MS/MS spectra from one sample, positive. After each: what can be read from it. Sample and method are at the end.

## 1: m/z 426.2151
++++ (above 50% of base peak)	177.092 [C11H13O2+] / 193.087 [C11H13O3+]
+++ (20-50%)	161.061 [C10H9O2+] / 167.071 [C9H11O3+] / 175.076 [C11H11O2+] / 237.113 [C13H17O4+ (C8H15NO4 lost)] / 355.155 [C21H23O5+ (H9NO3 lost)]
++ (5-20%)	91.055 [C7H7+] / 105.071 [C8H9+] / 107.050 [C7H7O+] / 123.045 [C7H7O2+] / 127.076 [C7H11O2+] / 133.065 [C9H9O+] / 137.061 [C8H9O2+] / 151.076 [C9H11O2+] / 163.076 [C10H11O2+] / 179.071 [C10H11O3+] / 183.066 [C9H11O4+] / 187.076 [C12H11O2+] / 189.092 [C12H13O2+] / 191.071 [C11H11O3+] / 211.098 [C11H15O4+] / 219.102 [C13H15O3+] / 235.098 [C13H15O4+ (C8H17NO4 lost)] / 329.140 [C19H21O5+ (C2H11NO3 lost)]
+ (below 5%)	79.055 / 129.070 [C10H9+] / 169.066 [C12H9O+]
Identity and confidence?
Ion C21H32NO8+, likely [M+NH4]+ of C21H28O8; structure open. Estimated probability 0.97. RT = 4.2 min

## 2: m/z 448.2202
++++ (above 50% of base peak)	71.050 [C4H7O+] / 85.029 [C4H5O2+]
+++ (20-50%)	129.055 [C6H9O3+] / 147.066 [C6H11O4+]
++ (5-20%)	57.034 [C3H5O+] / 86.097 / 91.055 [C7H7+] / 103.040 [C4H7O3+] / 145.050 [C6H9O4+] / 164.093 [C6H14NO4+]
+ (below 5%)	55.055 / 69.034 / 75.045 / 83.050 [C5H7O+] / 97.029 / 99.082 / 105.070 / 111.045 [C6H7O2+] / 118.988 / 121.050 / 121.065 / 127.040 [C6H7O3+] / 163.061 / 233.121 / 301.070
Best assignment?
Ion formula C20H34NO10+; adduct and structure open. Likely class: Organooxygen compounds. Estimated probability 1.00. RT = 4.2 min

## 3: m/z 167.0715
++++ (above 50% of base peak)	167.071 [C9H11O3+ precursor]
+++ (20-50%)	123.045 [C7H7O2+ (C2H4O lost)]
++ (5-20%)	78.047 [C6H6+•] / 79.055 [C6H7+ (C3H4O3 lost)] / 106.042 [C7H6O+•] / 124.053 [C7H8O2+•] / 152.047 [C8H8O3+•]
+ (below 5%)	55.018 [C3H3O+ (C6H8O2 lost)] / 67.055 [C5H7+ (C4H4O3 lost)] / 81.070 [C6H9+ (C3H2O3 lost)] / 83.049 [C5H7O+ (C4H4O2 lost)] / 84.960 / 90.961 / 93.070 [C7H9+ (C2H2O3 lost)] / 95.050 [C6H7O+ (C3H4O2 lost)] / 97.017 / 107.050 [C7H7O+ (C2H4O2 lost)] / 107.086 / 109.065 [C7H9O+ (C2H2O2 lost)] / 121.102 / 122.037 / 137.061 [C8H9O2+ (CH2O lost)] / 149.098 / 149.134 / 151.040 [C8H7O3+ (CH4 lost)]
Identity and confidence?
Ion formula C9H11O3+; adduct and structure open. Estimated probability 1.00. RT = 4.2 min

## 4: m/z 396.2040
++++ (above 50% of base peak)	137.060 [C8H9O2+] / 163.076 [C10H11O2+] / 177.092 [C11H13O2+]
+++ (20-50%)	131.050 [C9H7O+] / 175.076 [C11H11O2+] / 237.113 [C13H17O4+ (C7H13NO3 lost)] / 325.145 [C20H21O4+ (H9NO3 lost)]
++ (5-20%)	103.055 [C8H7+] / 151.076 [C9H11O2+] / 161.061 [C10H9O2+] / 187.076 [C12H11O2+] / 189.092 [C12H13O2+] / 211.098 [C11H15O4+ (C9H15NO3 lost)] / 219.103 [C13H15O3+ (C7H15NO4 lost)] / 299.129 [C18H19O4+ (C2H11NO3 lost)]
+ (below 5%)	91.054 / 117.070 / 122.037 / 129.071 / 131.086 / 141.071 / 159.081 / 162.069 / 169.065 / 193.087 / 201.092 / 293.118 / 343.156
Annotation?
Ion C20H30NO7+, likely [M+NH4]+ of C20H26O7; structure open. Estimated probability 1.00. RT = 4.2 min.
Possible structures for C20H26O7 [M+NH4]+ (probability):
4,7,9,9'-Tetrahydroxy-3,3'-dimethoxy-8-O-4'-neolignan, COc1cc(C(O)C(CO)Oc2ccc(CCCO)cc2OC)ccc1O, p=0.11
7-hydroxysecoisolariciresinol, COc1cc(CC(CO)C(CO)C(O)c2ccc(O)c(OC)c2)ccc1O, p=0.06
something else, p=0.83

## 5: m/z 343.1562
++++ (above 50% of base peak)	137.061 [C8H9O2+]
+++ (20-50%)	70.066 / 163.076 [C10H11O2+ (C10H12O3 lost)] / 175.077 [C11H11O2+ (C9H12O3 lost)] / 177.092 [C11H13O2+ (C9H10O3 lost)] / 299.129 [C18H19O4+ (C2H4O lost)]
++ (5-20%)	55.055 [C4H7+] / 67.055 [C5H7+] / 81.070 [C6H9+] / 86.097 / 91.055 [C7H7+] / 93.070 [C7H9+] / 95.050 [C6H7O+] / 103.055 [C8H7+] / 105.070 [C8H9+] / 107.050 [C7H7O+] / 115.055 [C9H7+] / 120.081 / 123.044 [C7H7O2+] / 131.050 [C9H7O+] / 147.081 [C10H11O+ (C10H12O4 lost)] / 151.076 [C9H11O2+ (C11H12O3 lost)] / 160.053 / 161.061 [C10H9O2+ (C10H14O3 lost)] / 169.066 [C12H9O+ (C8H14O4 lost)] / 228.132 / 311.091 / 325.144
Which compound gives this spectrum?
Level 4: C20H23O5+. RT = 4.2 min

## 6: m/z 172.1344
++++ (above 50% of base peak)	67.055 [C5H7+ (C4H11NO2 lost)] / 109.102 [C8H13+ (CH5NO2 lost)]
++ (5-20%)	55.055 [C4H7+ (C5H11NO2 lost)] / 59.050 [C3H7O+ (C6H11NO lost)] / 81.070 [C6H9+ (C3H9NO2 lost)] / 83.086 [C6H11+ (C3H7NO2 lost)] / 95.086 [C7H11+ (C2H7NO2 lost)] / 119.086 [C9H11+ (2 H2O + NH3 lost)] / 137.097 [C9H13O+ (H2O + NH3 lost)] / 148.978 / 155.107 [C9H15O2+ (NH3 lost)]
+ (below 5%)	57.034 / 57.071 / 69.070 / 71.050 / 71.930 / 72.045 / 85.065 / 89.071 / 89.940 / 90.075 / 91.055 [C7H7+ (C2H11NO2 lost)] / 93.071 / 107.951 / 111.081 / 125.961 / 130.967 / 172.134 [C9H18NO2+ precursor]
Which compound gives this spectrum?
Ion formula C9H18NO2+; adduct and structure open. Estimated probability 1.00. RT = 4.2 min

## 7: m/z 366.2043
++++ (above 50% of base peak)	86.097 [C5H12N+] / 173.129 [C8H17N2O2+ (C10H11NO3 lost)]
+++ (20-50%)	120.081 [C8H10N+] / 201.124 [C9H17N2O3+ (C9H11NO2 lost)]
++ (5-20%)	60.045 [C2H6NO+] / 87.056 [C3H7N2O+] / 128.108 [C7H14NO+] / 166.087 [C9H12NO2+] / 207.114 [C11H15N2O2+ (C7H13NO3 lost)]
+ (below 5%)	55.055 / 69.071 / 70.066 / 72.045 / 74.875 / 84.045 / 93.070 / 95.086 / 97.065 / 105.070 / 107.050 / 131.050 / 133.065 / 144.081 / 162.092 / 168.073 / 235.108 / 242.150 / 279.172
What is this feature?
Ion C18H28N3O5+, likely [M+H]+ of C18H27N3O5; structure open. Likely class: Polypeptides. Estimated probability 0.93. RT = 4.3 min.
Possible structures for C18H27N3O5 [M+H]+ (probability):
Ile-Ser-Phe, CCC(C)C(N)C(=O)NC(CO)C(=O)NC(Cc1ccccc1)C(=O)O, p=0.50
Leu-Ser-Phe, CC(C)CC(N)C(=O)NC(CO)C(=O)NC(Cc1ccccc1)C(=O)O, p=0.12
something else, p=0.38

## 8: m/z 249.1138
++++ (above 50% of base peak)	249.113 [C14H17O4+ precursor]
+++ (20-50%)	159.082 [C11H11O+ (C3H6O3 lost)]
++ (5-20%)	91.055 [C7H7+ (C7H10O4 lost)] / 128.063 [C10H8+•] / 129.071 [C10H9+ (C4H8O4 lost)] / 131.086 [C10H11+ (C4H6O4 lost)] / 141.071 [C11H9+ (C3H8O4 lost)] / 144.058 [C10H8O+•] / 157.066 [C11H9O+ (C3H8O3 lost)] / 161.097 [C11H13O+ (C3H4O3 lost)] / 170.073 [C12H10O+•] / 171.081 [C12H11O+ (C2H6O3 lost)] / 187.076 [C12H11O2+ (C2H6O2 lost)] / 189.092 [C12H13O2+ (C2H4O2 lost)] / 204.079 [C12H12O3+•] / 231.103 [C14H15O3+ (H2O lost)]
+ (below 5%)	105.071 [C8H9+ (C6H8O4 lost)] / 115.054 [C9H7+ (C5H10O4 lost)] / 116.062 [C9H8+•] / 142.078 [C11H10+•] / 145.066 [C10H9O+ (C4H8O3 lost)] / 146.073 [C10H10O+•] / 169.077 / 172.052 / 198.069 [C13H10O2+•] / 203.072 [C12H11O3+ (C2H6O lost)] / 205.086 / 216.080 [C13H12O3+•]
Identity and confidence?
Ion formula C14H17O4+; adduct and structure open. Estimated probability 1.00. RT = 4.3 min

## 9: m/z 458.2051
++++ (above 50% of base peak)	163.040 [C9H7O3+]
++ (5-20%)	97.029 [C5H5O2+] / 107.050 [C7H7O+] / 135.045 [C8H7O2+] / 145.029 [C9H5O2+] / 325.093 [C15H17O8+ (C6H15NO2 lost)]
+ (below 5%)	69.034 / 70.066 / 72.081 / 79.055 / 81.034 / 85.029 / 86.097 / 89.039 / 117.034 / 117.071 / 181.050 / 307.084
Annotation?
[M+NH4]+ of C21H28O10: O=C(C=Cc1ccc(O)c(O)c1)OCC1OC(OC2CCCCC2O)C(O)C(O)C1O, or an isomer much like it. Likely class: Cinnamic acids and derivatives. Estimated probability 0.91. RT = 4.3 min.
Possible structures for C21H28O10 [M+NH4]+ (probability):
O=C(C=Cc1ccc(O)c(O)c1)OC1C(O)C(CO)OC(OC2CCCCC2O)C1O, p=0.30
Grandidentoside, O=C(C=Cc1ccc(O)c(O)c1)OC1C(OC2CCCCC2O)OC(CO)C(O)C1O, p=0.19
O=C(C=Cc1ccc(O)c(O)c1)OCC1OC(OC2CCCCC2O)C(O)C(O)C1O, p=0.08
something else, p=0.43

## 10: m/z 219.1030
++++ (above 50% of base peak)	174.068 [C11H10O2+•] / 189.092 [C12H13O2+ (CH2O lost)] / 219.103 [C13H15O3+ precursor]
+++ (20-50%)	129.071 [C10H9+ (C3H6O3 lost)] / 131.086 [C10H11+ (C3H4O3 lost)] / 141.070 [C11H9+ (C2H6O3 lost)] / 201.092 [C13H13O2+ (H2O lost)]
++ (5-20%)	67.055 [C5H7+ (C8H8O3 lost)] / 91.055 [C7H7+ (C6H8O3 lost)] / 105.071 [C8H9+ (C5H6O3 lost)] / 109.102 / 128.063 / 131.050 [C9H7O+ (C4H8O2 lost)] / 145.066 [C10H9O+ (C3H6O2 lost)] / 157.066 [C11H9O+ (C2H6O2 lost)] / 158.073 [C11H10O+•] / 159.082 [C11H11O+ (C2H4O2 lost)] / 169.065 [C12H9O+ (CH6O2 lost)] / 173.118 / 175.076 [C11H11O2+ (C2H4O lost)] / 186.069 [C12H10O2+•] / 191.108 [C12H15O2+ (CO lost)]
+ (below 5%)	115.055 [C9H7+ (C4H8O3 lost)] / 119.086 [C9H11+ (C4H4O3 lost)] / 121.102 [C9H13+ (C4H2O3 lost)] / 146.073 / 161.097 [C11H13O+ (C2H2O2 lost)] / 170.073
Identity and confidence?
Ion formula C13H15O3+; adduct and structure open. Estimated probability 1.00. RT = 4.4 min

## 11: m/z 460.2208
++++ (above 50% of base peak)	117.071 [C9H9+]
+++ (20-50%)	71.050 [C4H7O+] / 85.029 [C4H5O2+]
++ (5-20%)	86.097 / 115.055 [C9H7+] / 129.055 [C6H9O3+]
+ (below 5%)	57.034 / 67.038 / 72.081 / 79.055 / 83.049 / 91.055 [C7H7+] / 94.053 / 107.050 / 125.097 / 147.066 [C6H11O4+] / 164.093 / 201.124 / 210.850 / 237.196 / 240.304 / 279.953 / 317.261 / 338.193
Which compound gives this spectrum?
Ion formula C21H34NO10+; adduct and structure open. Likely class: Fatty Acyls. Estimated probability 1.00. RT = 4.4 min

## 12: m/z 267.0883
++++ (above 50% of base peak)	105.034 [C7H5O+ (C6H10O5 lost)]
++ (5-20%)	69.034 [C4H5O+ (C9H10O5 lost)] / 85.029 [C4H5O2+ (C9H10O4 lost)] / 97.029 [C5H5O2+ (C8H10O4 lost)]
+ (below 5%)	53.039 / 57.034 [C3H5O+] / 71.050 / 77.039 [C6H5+ (C7H10O6 lost)] / 79.055 [C6H7+ (C7H8O6 lost)] / 81.034 [C5H5O+ (C8H10O5 lost)] / 92.986 / 93.070 / 95.049 / 99.044 [C5H7O2+ (C8H8O4 lost)] / 107.050 [C7H7O+ (C6H8O5 lost)] / 107.086 / 109.029 / 123.045 / 123.081 / 127.040 [C6H7O3+ (C7H8O3 lost)] / 145.050 [C6H9O4+ (C7H6O2 lost)] / 155.148 / 213.056 / 249.076 [C13H13O5+ (H2O lost)] / 267.087 [C13H15O6+ precursor]
What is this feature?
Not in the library, but it fragments like 4,6-O-Benzylidene-D-glucopyranose (OC1OC2COC(c3ccccc3)OC2C(O)C1O) offset by -2.0157 = -H2. Ion C13H15O6+, neutral C13H14O6. The formula is firmer than the structure. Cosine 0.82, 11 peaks. RT = 4.5 min

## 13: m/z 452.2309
++++ (above 50% of base peak)	149.061 [C9H9O2+] / 209.082 [C11H13O4+]
+++ (20-50%)	103.055 [C8H7+] / 131.050 [C9H7O+]
++ (5-20%)	79.055 [C6H7+] / 91.055 [C7H7+] / 93.034 [C6H5O+] / 93.070 [C7H9+] / 106.042 [C7H6O+•] / 107.050 [C7H7O+] / 121.066 [C8H9O+] / 123.045 [C7H7O2+] / 125.060 [C7H9O2+] / 137.060 [C8H9O2+] / 153.091 [C9H13O2+] / 177.056 [C10H9O3+] / 181.087 [C10H13O3+]
+ (below 5%)	52.961 / 55.055 / 81.070 [C6H9+] / 109.065 / 134.037 / 161.061 [C10H9O2+] / 165.054 / 168.843 / 179.071 [C10H11O3+] / 184.000 / 220.914
What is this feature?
Ion C23H34NO8+, likely [M+NH4]+ of C23H30O8; structure open. Estimated probability 0.97. RT = 4.6 min.
Possible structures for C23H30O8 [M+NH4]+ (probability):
Myristicanol A, COc1cc(C(O)C(C)Oc2c(OC)cc(C=CCO)cc2OC)cc(OC)c1OC, p=0.19
COc1cc(C(OC)C(C)Oc2c(OC)cc(C=CCO)cc2OC)cc(OC)c1O (in silico), p=0.13
COCC=Cc1cc(OC)c(OC(CO)C(OC)c2cc(O)cc(OC)c2)c(OC)c1, p=0.04
something else, p=0.64

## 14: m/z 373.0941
++++ (above 50% of base peak)	107.050 [C7H7O+] / 373.094 [C19H17O8+ precursor]
+++ (20-50%)	95.050 [C6H7O+] / 123.045 [C7H7O2+] / 137.061 [C8H9O2+] / 147.045 [C9H7O2+] / 148.053 [C9H8O2+•] / 149.061 [C9H9O2+] / 161.024 [C9H5O3+] / 179.035 [C9H7O4+ (C10H10O4 lost)] / 207.030 [C10H7O5+ (C9H10O3 lost)] / 209.046 [C10H9O5+ (C9H8O3 lost)] / 343.083 [C18H15O7+ (CH2O lost)]
++ (5-20%)	68.998 [C3HO2+] / 79.054 [C6H7+] / 81.070 [C6H9+] / 86.097 / 91.055 [C7H7+] / 119.050 [C8H7O+] / 121.065 [C8H9O+] / 130.042 [C9H6O+•] / 133.029 [C8H5O2+] / 135.045 [C8H7O2+] / 136.052 / 151.040 [C8H7O3+] / 151.076 [C9H11O2+] / 163.040 [C9H7O3+] / 219.031 [C11H7O5+ (C8H10O3 lost)]
Best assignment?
Formula C19H16O8 ([M+H]+), rings plus double bonds: 12. No structure assigned. RT = 4.6 min

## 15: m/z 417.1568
++++ (above 50% of base peak)	167.071 [C9H11O3+]
+++ (20-50%)	417.156 [C22H25O8+ precursor]
++ (5-20%)	123.045 [C7H7O2+] / 145.066 [C10H9O+] / 173.061 [C11H9O2+] / 181.050 [C9H9O4+] / 233.081 [C13H13O4+ (C9H12O4 lost)] / 387.145 [C21H23O7+ (CH2O lost)]
+ (below 5%)	78.047 / 79.054 / 81.070 / 85.029 / 86.097 / 95.050 / 97.065 / 106.042 / 107.050 / 115.055 / 117.071 [C9H9+] / 124.052 / 151.040 / 152.048 / 153.055 / 155.061 / 159.093 / 205.087 / 235.097 / 311.095
Identity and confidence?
Ion formula C22H25O8+; adduct and structure open. Likely class: Furanoid lignans. Estimated probability 0.99. RT = 4.7 min

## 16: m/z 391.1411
++++ (above 50% of base peak)	107.050 [C7H7O+] / 149.061 [C9H9O2+] / 151.040 [C8H7O3+] / 195.066 [C10H11O4+ (C10H12O4 lost)]
+++ (20-50%)	121.065 [C8H9O+] / 135.045 [C8H7O2+] / 161.061 [C10H9O2+] / 178.064 [C10H10O3+•] / 196.074 [C10H12O4+•]
++ (5-20%)	79.055 [C6H7+] / 91.055 [C7H7+] / 93.070 [C7H9+] / 95.050 [C6H7O+] / 105.034 [C7H5O+] / 119.050 [C8H7O+] / 123.045 [C7H7O2+] / 125.060 [C7H9O2+] / 137.061 [C8H9O2+] / 147.045 [C9H7O2+] / 153.055 [C8H9O3+] / 163.040 [C9H7O3+] / 165.055 [C9H9O3+] / 167.071 [C9H11O3+] / 177.056 [C10H9O3+] / 179.071 [C10H11O3+] / 203.072 [C12H11O3+ (C8H12O5 lost)] / 221.082 [C12H13O4+ (C8H10O4 lost)] / 271.025
What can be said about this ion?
Ion formula C20H23O8+; adduct and structure open. Estimated probability 1.00. RT = 4.7 min

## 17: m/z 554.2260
++++ (above 50% of base peak)	105.034 [C7H5O+] / 107.050 [C7H7O+]
+++ (20-50%)	71.050 [C4H7O+] / 85.029 [C4H5O2+] / 267.087 [C13H15O6+]
++ (5-20%)	69.034 [C4H5O+] / 79.055 [C6H7+] / 86.097 / 91.055 [C7H7+] / 97.029 [C5H5O2+] / 99.045 [C5H7O2+] / 121.066 [C8H9O+] / 123.044 [C7H7O2+] / 129.056 [C6H9O3+] / 137.060 [C8H9O2+] / 147.066 [C6H11O4+] / 161.061 [C10H9O2+] / 249.077 [C13H13O5+]
+ (below 5%)	57.034 / 83.050 [C5H7O+] / 95.050 [C6H7O+] / 111.045 [C6H7O2+] / 120.081 / 145.050 [C6H9O4+] / 149.061 [C9H9O2+] / 152.048 / 179.072 / 199.150
What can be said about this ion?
Ion C26H36NO12+, likely [M+NH4]+ of C26H32O12; structure open. Likely class: Organooxygen compounds. Estimated probability 1.00. RT = 4.7 min

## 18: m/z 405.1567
++++ (above 50% of base peak)	209.082 [C11H13O4+ (C10H12O4 lost)]
+++ (20-50%)	106.042 [C7H6O+•] / 121.065 [C8H9O+] / 149.061 [C9H9O2+] / 151.040 [C8H7O3+] / 167.071 [C9H11O3+] / 177.056 [C10H9O3+] / 181.052 / 181.086 [C10H13O3+]
++ (5-20%)	67.055 [C5H7+] / 79.055 [C6H7+] / 91.055 [C7H7+] / 93.034 [C6H5O+] / 93.070 [C7H9+] / 95.050 [C6H7O+] / 97.065 [C6H9O+] / 103.055 [C8H7+] / 107.049 [C7H7O+] / 109.066 [C7H9O+] / 111.082 [C7H11O+] / 119.050 [C8H7O+] / 125.060 [C7H9O2+] / 137.060 [C8H9O2+] / 151.076 [C9H11O2+] / 153.092 [C9H13O2+] / 178.062 / 179.071 [C10H11O3+] / 405.157 [C21H25O8+ precursor]
What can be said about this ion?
Ion C21H25O8+, likely [M+H]+ of C21H24O8; structure open. Estimated probability 0.92. RT = 4.8 min.
Possible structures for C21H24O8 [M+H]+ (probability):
Mallotophenone, COc1c(C)c(O)c(C(C)=O)c(O)c1Cc1c(O)c(C(C)=O)c(O)c(C)c1OC, p=0.35
something else, p=0.65

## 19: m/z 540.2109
++++ (above 50% of base peak)	71.050 [C4H7O+] / 85.029 [C4H5O2+] / 105.034 [C7H5O+] / 267.088 [C13H15O6+]
+++ (20-50%)	129.055 [C6H9O3+]
++ (5-20%)	57.034 [C3H5O+] / 69.034 [C4H5O+] / 97.029 [C5H5O2+] / 107.050 [C7H7O+] / 111.045 [C6H7O2+] / 123.045 [C7H7O2+] / 127.040 [C6H7O3+] / 145.050 [C6H9O4+] / 147.066 [C6H11O4+] / 249.077 [C13H13O5+]
+ (below 5%)	55.055 / 79.055 / 81.034 [C5H5O+] / 83.050 [C5H7O+] / 95.050 / 99.044 / 121.102 / 131.050 / 133.102 / 137.061 [C8H9O2+] / 164.093 / 231.067 / 505.775
Annotation?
Ion C25H34NO12+, likely [M+NH4]+ of C25H30O12; structure open. Likely class: Organooxygen compounds. Estimated probability 1.00. RT = 4.8 min

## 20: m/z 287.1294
++++ (above 50% of base peak)	149.061 [C9H9O2+ (C8H10O2 lost)] / 151.076 [C9H11O2+ (C8H8O2 lost)]
++ (5-20%)	67.055 / 81.070 / 93.070 [C7H9+ (C10H10O4 lost)] / 95.086 / 121.065 [C8H9O+ (C9H10O3 lost)] / 123.081 [C8H11O+ (C9H8O3 lost)] / 167.034 / 177.092
+ (below 5%)	68.998 / 84.982 / 91.055 [C7H7+ (C10H12O4 lost)] / 103.055 / 105.070 [C8H9+ (C9H10O4 lost)] / 107.050 [C7H7O+ (C10H12O3 lost)] / 108.057 / 117.070 / 119.049 [C8H7O+ (C9H12O3 lost)] / 123.118 / 145.066 / 147.045 / 186.789 / 222.201 / 231.903 / 268.097
What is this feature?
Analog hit: 4-Methoxy-3-[(4-methoxyphenoxy)methyl]benzaldehyde | COc1ccc(OCc2cc(C=O)ccc2OC)cc1 | [M+H]+ | delta +14.0157 | +CH2. Formula C17H18O4, [M+H]+. Treat the relationship as a lead only. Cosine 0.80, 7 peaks. RT = 4.8 min

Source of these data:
Source: Mus musculus
MS platform: Q Exactive
Dataset: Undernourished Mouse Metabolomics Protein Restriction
